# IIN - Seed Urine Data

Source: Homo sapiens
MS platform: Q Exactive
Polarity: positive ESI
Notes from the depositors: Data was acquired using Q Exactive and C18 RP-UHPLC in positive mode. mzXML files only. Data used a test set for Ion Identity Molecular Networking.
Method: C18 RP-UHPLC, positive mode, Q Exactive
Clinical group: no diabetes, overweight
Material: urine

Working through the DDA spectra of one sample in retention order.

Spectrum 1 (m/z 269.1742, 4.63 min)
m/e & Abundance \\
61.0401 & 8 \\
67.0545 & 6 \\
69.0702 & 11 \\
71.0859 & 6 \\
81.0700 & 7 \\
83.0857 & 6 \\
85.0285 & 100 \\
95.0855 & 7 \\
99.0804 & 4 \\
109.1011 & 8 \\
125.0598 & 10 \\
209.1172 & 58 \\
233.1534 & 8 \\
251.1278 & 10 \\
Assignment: Ion formula C15H25O4+; adduct and structure open. (p = 0.99).
Assigned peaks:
  233.1534 C15H21O2+ (2 H2O lost)
  209.1172 C12H17O3+ (C3H8O lost)
  125.0598 C7H9O2+
  109.1011 C8H13+
  95.0855 C7H11+
  85.0285 C4H5O2+
  83.0857 C6H11+
  81.0700 C6H9+
  71.0859 C5H11+
  69.0702 C5H9+
  67.0545 C5H7+

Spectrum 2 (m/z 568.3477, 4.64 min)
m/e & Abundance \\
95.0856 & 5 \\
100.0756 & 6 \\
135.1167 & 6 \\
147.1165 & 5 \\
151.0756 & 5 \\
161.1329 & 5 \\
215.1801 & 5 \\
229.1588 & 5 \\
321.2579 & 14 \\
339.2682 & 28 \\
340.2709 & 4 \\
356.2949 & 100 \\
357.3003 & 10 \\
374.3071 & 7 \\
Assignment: C30H50NO9+; most likely C30H49NO9 as [M+H]+. No structure assigned. Class: Steroids and steroid derivatives. (p = 0.93).
Assigned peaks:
  356.2949 C24H38NO+
  339.2682 C24H35O+
  229.1588 C16H21O+
  215.1801 C16H23+
  161.1329 C12H17+
  151.0756 C9H11O2+
  147.1165 C11H15+
  135.1167 C10H15+
  100.0756 C5H10NO+
  95.0856 C7H11+
Possible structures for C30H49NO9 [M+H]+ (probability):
  CC(CCC(N)=O)C1CCC2C3CCC4CC(OC5OC(C(=O)O)C(O)C(O)C5O)CCC4(C)C3CC(O)C12C (in silico) 20%
  something else 80%

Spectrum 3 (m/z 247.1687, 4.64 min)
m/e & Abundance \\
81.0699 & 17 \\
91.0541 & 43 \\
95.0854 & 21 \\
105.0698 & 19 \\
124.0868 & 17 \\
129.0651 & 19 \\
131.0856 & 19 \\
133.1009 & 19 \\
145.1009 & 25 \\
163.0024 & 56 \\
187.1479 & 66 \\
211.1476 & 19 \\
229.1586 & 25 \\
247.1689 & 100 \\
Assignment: Ion formula C16H23O2+; adduct and structure open. (p = 1.00).
Assigned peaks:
  247.1689 precursor
  229.1586 C16H21O+ (H2O lost)
  211.1476 C16H19+ (2 H2O lost)
  187.1479 C14H19+ (C2H4O2 lost)
  145.1009 C11H13+
  133.1009 C10H13+
  131.0856 C10H11+
  105.0698 C8H9+
  95.0854 C7H11+
  91.0541 C7H7+
  81.0699 C6H9+

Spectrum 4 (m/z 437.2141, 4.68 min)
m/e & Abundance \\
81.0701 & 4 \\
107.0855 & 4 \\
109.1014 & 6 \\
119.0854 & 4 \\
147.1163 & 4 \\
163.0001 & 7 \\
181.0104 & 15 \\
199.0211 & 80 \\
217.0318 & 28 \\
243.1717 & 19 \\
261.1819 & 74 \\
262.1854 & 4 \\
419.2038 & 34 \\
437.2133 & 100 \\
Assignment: C21H34NaO8+; most likely C21H34O8 as [M+Na]+. No structure assigned. (p = 0.98).
Assigned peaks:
  437.2133 precursor
  419.2038 C21H32NaO7+ (H2O lost)
  261.1819 C15H26NaO2+
  243.1717 C15H24NaO+
  217.0318 C6H10NaO7+
  199.0211 C6H8NaO6+
  181.0104 C6H6NaO5+
  163.0001 C6H4NaO4+
  147.1163 C11H15+
  119.0854 C9H11+
  109.1014 C8H13+
  107.0855 C8H11+
  81.0701 C6H9+

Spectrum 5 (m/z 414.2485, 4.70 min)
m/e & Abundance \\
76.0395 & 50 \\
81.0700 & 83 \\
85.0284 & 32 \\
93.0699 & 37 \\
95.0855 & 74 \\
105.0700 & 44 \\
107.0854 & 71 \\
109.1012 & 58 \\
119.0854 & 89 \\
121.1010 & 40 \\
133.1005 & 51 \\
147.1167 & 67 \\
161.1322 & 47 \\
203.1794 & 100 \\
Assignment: Ion formula C21H36NO7+; adduct and structure open. (p = 0.97).
Assigned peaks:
  203.1794 C15H23+
  161.1322 C12H17+
  147.1167 C11H15+
  133.1005 C10H13+
  121.1010 C9H13+
  119.0854 C9H11+
  109.1012 C8H13+
  107.0854 C8H11+
  105.0700 C8H9+
  95.0855 C7H11+
  93.0699 C7H9+
  85.0284 C4H5O2+
  81.0700 C6H9+

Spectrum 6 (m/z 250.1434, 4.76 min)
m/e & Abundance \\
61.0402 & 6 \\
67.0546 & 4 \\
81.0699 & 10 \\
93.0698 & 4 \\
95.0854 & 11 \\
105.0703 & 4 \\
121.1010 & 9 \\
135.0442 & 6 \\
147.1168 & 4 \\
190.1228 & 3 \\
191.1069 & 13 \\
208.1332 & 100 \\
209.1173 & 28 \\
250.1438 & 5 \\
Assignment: Ion formula C14H20NO3+; adduct and structure open. (p = 0.99).
Assigned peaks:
  250.1438 precursor
  209.1173 C12H17O3+ (C2H3N lost)
  208.1332 C12H18NO2+ (C2H2O lost)
  191.1069 C12H15O2+ (C2H5NO lost)
  135.0442 C8H7O2+
  121.1010 C9H13+
  95.0854 C7H11+
  81.0699 C6H9+

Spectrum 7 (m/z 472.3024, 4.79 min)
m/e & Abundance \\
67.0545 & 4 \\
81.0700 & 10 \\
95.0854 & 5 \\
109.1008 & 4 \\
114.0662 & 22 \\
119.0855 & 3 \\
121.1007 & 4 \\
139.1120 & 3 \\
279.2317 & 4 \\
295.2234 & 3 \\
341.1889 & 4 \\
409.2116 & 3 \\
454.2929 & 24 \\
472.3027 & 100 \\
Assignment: C26H43NNaO5+; most likely C26H43NO5 as [M+Na]+. No structure assigned. (p = 0.91).
Assigned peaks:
  472.3027 precursor
  454.2929 C26H41NNaO4+ (H2O lost)
  295.2234 C16H32NaO3+
  279.2317 C18H31O2+
  139.1120 C9H15O+
  121.1007 C9H13+
  119.0855 C9H11+
  109.1008 C8H13+
  95.0854 C7H11+
  81.0700 C6H9+
  67.0545 C5H7+

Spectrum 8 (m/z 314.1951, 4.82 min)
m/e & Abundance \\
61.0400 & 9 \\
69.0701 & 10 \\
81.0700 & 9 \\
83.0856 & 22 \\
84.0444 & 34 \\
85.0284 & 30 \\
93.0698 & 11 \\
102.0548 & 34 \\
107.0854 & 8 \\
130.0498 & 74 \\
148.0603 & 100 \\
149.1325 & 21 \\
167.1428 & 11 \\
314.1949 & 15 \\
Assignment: Ion formula C16H28NO5+; adduct and structure open. Class: Carboxylic acids and derivatives. (p = 0.99).
Assigned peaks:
  314.1949 precursor
  167.1428 C11H19O+
  149.1325 C11H17+
  148.0603 C5H10NO4+
  130.0498 C5H8NO3+
  107.0854 C8H11+
  102.0548 C4H8NO2+
  93.0698 C7H9+
  85.0284 C4H5O2+
  84.0444 C4H6NO+
  83.0856 C6H11+
  81.0700 C6H9+
  69.0701 C5H9+

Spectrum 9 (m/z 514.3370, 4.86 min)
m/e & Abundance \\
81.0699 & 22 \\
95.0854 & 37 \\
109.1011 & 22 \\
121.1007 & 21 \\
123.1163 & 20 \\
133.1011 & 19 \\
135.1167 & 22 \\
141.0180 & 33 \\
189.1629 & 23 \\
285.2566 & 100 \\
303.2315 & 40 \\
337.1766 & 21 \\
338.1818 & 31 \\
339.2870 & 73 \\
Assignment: Ion formula C27H48NO8+; adduct and structure open. Class: Steroids and steroid derivatives. (p = 1.00).
Assigned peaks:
  338.1818 C14H28NO8+
  303.2315 C20H31O2+
  285.2566 C21H33+
  189.1629 C14H21+
  141.0180 C6H5O4+
  135.1167 C10H15+
  133.1011 C10H13+
  123.1163 C9H15+
  121.1007 C9H13+
  109.1011 C8H13+
  95.0854 C7H11+
  81.0699 C6H9+

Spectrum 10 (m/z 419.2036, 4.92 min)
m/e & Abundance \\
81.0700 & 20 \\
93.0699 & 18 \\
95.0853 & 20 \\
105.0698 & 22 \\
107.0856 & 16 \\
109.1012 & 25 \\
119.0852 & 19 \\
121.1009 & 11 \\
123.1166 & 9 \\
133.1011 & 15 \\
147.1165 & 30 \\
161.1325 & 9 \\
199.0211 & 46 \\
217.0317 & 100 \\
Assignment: C21H32NaO7+; most likely C21H32O7 as [M+Na]+. No structure assigned. (p = 0.97).
Assigned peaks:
  217.0317 C6H10NaO7+
  199.0211 C6H8NaO6+
  161.1325 C12H17+
  147.1165 C11H15+
  133.1011 C10H13+
  123.1166 C9H15+
  121.1009 C9H13+
  119.0852 C9H11+
  109.1012 C8H13+
  107.0856 C8H11+
  105.0698 C8H9+
  95.0853 C7H11+
  93.0699 C7H9+
  81.0700 C6H9+

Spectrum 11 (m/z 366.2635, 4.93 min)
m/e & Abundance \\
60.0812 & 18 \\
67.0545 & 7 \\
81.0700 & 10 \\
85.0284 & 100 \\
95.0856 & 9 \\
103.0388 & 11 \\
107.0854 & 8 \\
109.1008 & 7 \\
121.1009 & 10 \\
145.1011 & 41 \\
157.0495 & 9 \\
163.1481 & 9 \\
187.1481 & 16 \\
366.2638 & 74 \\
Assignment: Ion formula C21H36NO4+; adduct and structure open. Class: Fatty Acyls. (p = 1.00).
Assigned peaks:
  366.2638 precursor
  187.1481 C14H19+
  163.1481 C12H19+
  157.0495 C7H9O4+
  145.1011 C11H13+
  121.1009 C9H13+
  109.1008 C8H13+
  107.0854 C8H11+
  103.0388 C4H7O3+
  95.0856 C7H11+
  85.0284 C4H5O2+
  81.0700 C6H9+
  67.0545 C5H7+
  60.0812 C3H10N+

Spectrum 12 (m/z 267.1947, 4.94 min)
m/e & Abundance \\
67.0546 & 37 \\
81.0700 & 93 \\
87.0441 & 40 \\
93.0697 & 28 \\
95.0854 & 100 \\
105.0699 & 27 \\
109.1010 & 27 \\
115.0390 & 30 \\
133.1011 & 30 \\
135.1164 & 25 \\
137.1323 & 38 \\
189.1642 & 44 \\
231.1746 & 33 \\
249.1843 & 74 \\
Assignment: Ion formula C16H27O3+; adduct and structure open. (p = 1.00).
Assigned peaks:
  249.1843 C16H25O2+ (H2O lost)
  231.1746 C16H23O+ (2 H2O lost)
  189.1642 C14H21+ (C2H6O3 lost)
  137.1323 C10H17+
  135.1164 C10H15+
  133.1011 C10H13+
  115.0390 C5H7O3+
  109.1010 C8H13+
  105.0699 C8H9+
  95.0854 C7H11+
  93.0697 C7H9+
  87.0441 C4H7O2+
  81.0700 C6H9+
  67.0546 C5H7+

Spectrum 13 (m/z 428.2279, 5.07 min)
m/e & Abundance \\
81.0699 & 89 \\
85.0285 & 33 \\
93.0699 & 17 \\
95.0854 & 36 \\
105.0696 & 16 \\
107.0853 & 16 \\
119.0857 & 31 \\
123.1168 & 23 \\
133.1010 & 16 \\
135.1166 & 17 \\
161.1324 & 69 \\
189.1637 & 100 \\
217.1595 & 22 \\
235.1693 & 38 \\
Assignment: C21H34NO8+; most likely C21H30O8 as [M+NH4]+. No structure assigned. (p = 0.92).
Assigned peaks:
  235.1693 C15H23O2+
  217.1595 C15H21O+
  189.1637 C14H21+
  161.1324 C12H17+
  135.1166 C10H15+
  133.1010 C10H13+
  123.1168 C9H15+
  119.0857 C9H11+
  107.0853 C8H11+
  105.0696 C8H9+
  95.0854 C7H11+
  93.0699 C7H9+
  85.0285 C4H5O2+
  81.0699 C6H9+

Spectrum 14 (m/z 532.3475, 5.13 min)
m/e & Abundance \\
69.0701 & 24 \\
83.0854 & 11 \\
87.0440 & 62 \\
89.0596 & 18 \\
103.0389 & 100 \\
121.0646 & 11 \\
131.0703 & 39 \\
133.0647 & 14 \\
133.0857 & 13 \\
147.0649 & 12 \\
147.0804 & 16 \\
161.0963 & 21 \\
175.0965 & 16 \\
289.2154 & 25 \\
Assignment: C27H50NO9+; most likely C27H46O9 as [M+NH4]+. No structure assigned. (p = 0.97).
Assigned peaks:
  289.2154 C19H29O2+
  175.0965 C8H15O4+
  161.0963 C11H13O+
  147.0804 C10H11O+
  147.0649 C6H11O4+
  133.0857 C6H13O3+
  133.0647 C9H9O+
  131.0703 C6H11O3+
  121.0646 C8H9O+
  103.0389 C4H7O3+
  89.0596 C4H9O2+
  87.0440 C4H7O2+
  83.0854 C6H11+
  69.0701 C5H9+

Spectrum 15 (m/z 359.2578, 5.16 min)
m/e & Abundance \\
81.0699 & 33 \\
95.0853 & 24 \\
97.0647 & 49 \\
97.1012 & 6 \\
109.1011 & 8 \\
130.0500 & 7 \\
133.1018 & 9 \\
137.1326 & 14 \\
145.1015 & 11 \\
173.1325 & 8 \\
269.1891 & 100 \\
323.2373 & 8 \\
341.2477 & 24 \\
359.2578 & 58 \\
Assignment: Ion formula C23H35O3+; adduct and structure open. Class: Steroids and steroid derivatives. (p = 1.00).
Assigned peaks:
  359.2578 precursor
  341.2477 C23H33O2+ (H2O lost)
  323.2373 C23H31O+ (2 H2O lost)
  269.1891 C19H25O+ (C4H10O2 lost)
  173.1325 C13H17+
  145.1015 C11H13+
  137.1326 C10H17+
  133.1018 C10H13+
  109.1011 C8H13+
  97.1012 C7H13+
  97.0647 C6H9O+
  95.0853 C7H11+
  81.0699 C6H9+

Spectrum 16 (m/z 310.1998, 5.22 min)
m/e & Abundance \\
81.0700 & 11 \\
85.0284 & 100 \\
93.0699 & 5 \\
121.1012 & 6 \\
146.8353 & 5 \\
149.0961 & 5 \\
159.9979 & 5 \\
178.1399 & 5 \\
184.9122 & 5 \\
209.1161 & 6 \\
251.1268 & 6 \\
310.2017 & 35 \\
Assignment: Ion formula C17H28NO4+; adduct and structure open. Class: Fatty Acyls. (p = 1.00).
Assigned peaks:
  310.2017 precursor
  251.1268 C14H19O4+ (C3H9N lost)
  209.1161 C12H17O3+
  149.0961 C10H13O+
  121.1012 C9H13+
  93.0699 C7H9+
  85.0284 C4H5O2+
  81.0700 C6H9+

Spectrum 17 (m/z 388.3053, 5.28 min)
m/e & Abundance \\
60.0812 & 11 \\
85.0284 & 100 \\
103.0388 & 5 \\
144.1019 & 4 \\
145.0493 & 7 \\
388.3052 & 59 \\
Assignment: Fragments are those of a acylcarnitine. Mass fits CAR 14:0;O, C21H41NO5, as [M+H]+.
Assigned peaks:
  388.3052 precursor
  145.0493 C6H9O4+
  144.1019 C7H14NO2+
  103.0388 C4H7O3+
  85.0284 C4H5O2+
  60.0812 C3H10N+

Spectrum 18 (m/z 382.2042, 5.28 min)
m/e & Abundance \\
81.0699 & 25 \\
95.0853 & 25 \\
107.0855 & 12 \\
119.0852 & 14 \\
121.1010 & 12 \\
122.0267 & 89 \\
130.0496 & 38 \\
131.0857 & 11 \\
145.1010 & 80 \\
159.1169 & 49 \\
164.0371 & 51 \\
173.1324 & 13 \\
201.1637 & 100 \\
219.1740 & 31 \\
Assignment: C20H32NO4S+; most likely C20H31NO4S as [M+H]+. No structure assigned. Class: Carboxylic acids and derivatives. (p = 0.71).
Assigned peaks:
  219.1740 C15H23O+
  201.1637 C15H21+
  173.1324 C13H17+
  164.0371 C5H10NO3S+
  159.1169 C12H15+
  145.1010 C11H13+
  131.0857 C10H11+
  130.0496 C5H8NO3+
  122.0267 C3H8NO2S+
  121.1010 C9H13+
  119.0852 C9H11+
  107.0855 C8H11+
  95.0853 C7H11+
  81.0699 C6H9+

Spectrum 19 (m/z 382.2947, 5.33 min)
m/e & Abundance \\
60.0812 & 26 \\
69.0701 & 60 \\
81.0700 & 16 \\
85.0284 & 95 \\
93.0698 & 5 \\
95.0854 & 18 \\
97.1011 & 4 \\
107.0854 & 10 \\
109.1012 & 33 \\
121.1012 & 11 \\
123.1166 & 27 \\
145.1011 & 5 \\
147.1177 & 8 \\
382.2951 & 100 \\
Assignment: Level 3: related to CAR 18:2, with -C3H6 (-42.0470 Da). (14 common, 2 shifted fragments) That gives C22H39NO4 ([M+H]+). The scaffold is a hypothesis.
Assigned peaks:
  382.2951 precursor
  147.1177 C11H15+
  123.1166 C9H15+
  121.1012 C9H13+
  109.1012 C8H13+
  97.1011 C7H13+
  95.0854 C7H11+
  85.0284 C4H5O2+
  81.0700 C6H9+
  69.0701 C5H9+
  60.0812 C3H10N+

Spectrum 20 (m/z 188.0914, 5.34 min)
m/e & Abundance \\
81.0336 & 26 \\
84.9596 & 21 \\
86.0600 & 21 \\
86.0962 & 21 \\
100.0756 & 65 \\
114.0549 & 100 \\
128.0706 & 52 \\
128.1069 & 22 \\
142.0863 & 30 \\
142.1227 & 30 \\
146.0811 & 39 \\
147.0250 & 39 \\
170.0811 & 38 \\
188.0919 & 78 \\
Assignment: C8H14NO4+; most likely C8H13NO4 as [M+H]+. No structure assigned. (p = 0.79).
Assigned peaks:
  188.0919 precursor
  170.0811 C8H12NO3+ (H2O lost)
  146.0811 C6H12NO3+ (C2H2O lost)
  142.0863 C7H12NO2+ (CH2O2 lost)
  128.0706 C6H10NO2+ (C2H4O2 lost)
  114.0549 C5H8NO2+ (C3H6O2 lost)
  100.0756 C5H10NO+ (C3H4O3 lost)
  86.0962 C5H12N+
  86.0600 C4H8NO+
  81.0336 C5H5O+

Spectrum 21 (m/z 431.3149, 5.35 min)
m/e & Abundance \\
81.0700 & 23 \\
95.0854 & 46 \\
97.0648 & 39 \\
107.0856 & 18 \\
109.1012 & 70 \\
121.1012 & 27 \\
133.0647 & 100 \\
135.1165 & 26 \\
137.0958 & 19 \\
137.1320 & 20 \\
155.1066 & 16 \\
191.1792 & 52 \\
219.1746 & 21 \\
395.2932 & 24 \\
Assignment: Ion formula C27H43O4+; adduct and structure open. (p = 0.93).
Assigned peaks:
  395.2932 C27H39O2+ (2 H2O lost)
  219.1746 C15H23O+
  191.1792 C14H23+
  155.1066 C9H15O2+
  137.1320 C10H17+
  137.0958 C9H13O+
  135.1165 C10H15+
  133.0647 C9H9O+
  121.1012 C9H13+
  109.1012 C8H13+
  107.0856 C8H11+
  97.0648 C6H9O+
  95.0854 C7H11+
  81.0700 C6H9+

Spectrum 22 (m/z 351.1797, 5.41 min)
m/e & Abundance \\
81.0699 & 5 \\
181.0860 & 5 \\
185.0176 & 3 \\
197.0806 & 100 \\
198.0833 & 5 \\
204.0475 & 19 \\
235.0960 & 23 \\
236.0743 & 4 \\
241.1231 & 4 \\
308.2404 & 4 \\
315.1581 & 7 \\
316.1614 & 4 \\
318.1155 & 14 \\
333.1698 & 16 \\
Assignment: Ion formula C19H27O6+; adduct and structure open. (p = 0.99).
Assigned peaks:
  333.1698 C19H25O5+ (H2O lost)
  315.1581 C19H23O4+ (2 H2O lost)
  241.1231 C16H17O2+
  235.0960 C13H15O4+
  197.0806 C10H13O4+
  181.0860 C10H13O3+
  81.0699 C6H9+

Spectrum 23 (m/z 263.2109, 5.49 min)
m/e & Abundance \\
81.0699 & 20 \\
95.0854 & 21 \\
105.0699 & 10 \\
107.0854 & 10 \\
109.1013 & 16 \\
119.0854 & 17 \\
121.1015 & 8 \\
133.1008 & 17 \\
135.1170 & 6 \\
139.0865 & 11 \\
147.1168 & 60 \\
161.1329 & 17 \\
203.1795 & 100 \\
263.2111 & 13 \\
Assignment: Ion formula C16H27N2O+; adduct and structure open. (p = 0.94).
Assigned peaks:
  263.2111 precursor
  203.1795 C15H23+ (CH4N2O lost)
  161.1329 C12H17+
  147.1168 C11H15+
  139.0865 C7H11N2O+
  135.1170 C10H15+
  133.1008 C10H13+
  121.1015 C9H13+
  119.0854 C9H11+
  109.1013 C8H13+
  107.0854 C8H11+
  105.0699 C8H9+
  95.0854 C7H11+
  81.0699 C6H9+

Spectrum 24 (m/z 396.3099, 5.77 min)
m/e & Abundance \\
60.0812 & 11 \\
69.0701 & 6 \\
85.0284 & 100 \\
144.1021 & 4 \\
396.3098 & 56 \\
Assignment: Ion formula C23H42NO4+; adduct and structure open. Class: Fatty Acyls. (p = 1.00).
Assigned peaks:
  396.3098 precursor
  85.0284 C4H5O2+
  69.0701 C5H9+
  60.0812 C3H10N+

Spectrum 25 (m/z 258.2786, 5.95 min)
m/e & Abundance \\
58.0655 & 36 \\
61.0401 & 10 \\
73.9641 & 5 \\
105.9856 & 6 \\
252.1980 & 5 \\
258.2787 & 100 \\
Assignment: Ion formula C16H36NO+; adduct and structure open. (p = 0.95).
Assigned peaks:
  258.2787 precursor
  58.0655 C3H8N+

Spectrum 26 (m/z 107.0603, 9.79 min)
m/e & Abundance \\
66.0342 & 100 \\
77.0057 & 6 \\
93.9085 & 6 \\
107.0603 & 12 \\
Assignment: Ion formula C6H7N2+; adduct and structure open. (p = 0.98).
Assigned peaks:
  107.0603 precursor
  66.0342 C4H4N+ (C2H3N lost)

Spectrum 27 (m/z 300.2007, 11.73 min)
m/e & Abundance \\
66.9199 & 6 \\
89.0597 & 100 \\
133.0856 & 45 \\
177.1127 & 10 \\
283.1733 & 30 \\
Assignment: Hexaethylene glycol, OCCOCCOCCOCCOCCOCCO or a close isomer (C12H26O7, [M+NH4]+). Class: Organooxygen compounds. (p = 0.94).
Assigned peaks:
  133.0856 C6H13O3+
  89.0597 C4H9O2+
Possible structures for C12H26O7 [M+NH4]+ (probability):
  Hexaethylene glycol, OCCOCCOCCOCCOCCOCCO 47%
  something else 53%
